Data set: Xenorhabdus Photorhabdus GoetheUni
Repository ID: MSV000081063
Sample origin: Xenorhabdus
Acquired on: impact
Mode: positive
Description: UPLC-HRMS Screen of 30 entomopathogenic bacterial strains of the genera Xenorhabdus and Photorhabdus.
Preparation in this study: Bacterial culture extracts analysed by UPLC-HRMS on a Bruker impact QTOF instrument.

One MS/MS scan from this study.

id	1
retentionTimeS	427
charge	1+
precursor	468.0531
  227.0306,"1000"
  468.0538,"903" <precursor>
  190.0318,"290"
  135.0898,"181"
  199.0356,"116"
  224.0203,"99" <C7H3FN5O3+>
  228.0329,"96"
  112.0194,"71" <C5H3FNO+>
  229.0266,"71"
  191.0371,"67"
  317.0652,"54" <C14H10FN4O4+ (loss of CHN3O6)>
  450.0424,"52" <C15H9FN7O9+ (loss of H2O)>
  222.0043,"44"
  132.9768,"41" <C3HO6+>
  261.0180,"40"
  134.0819,"40"
  165.0465,"37"
  95.0584,"36"
  229.1553,"35"
  319.0577,"33"
  157.0434,"33"
//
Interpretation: Precursor ion composition C15H11FN7O10+; no structure assigned.
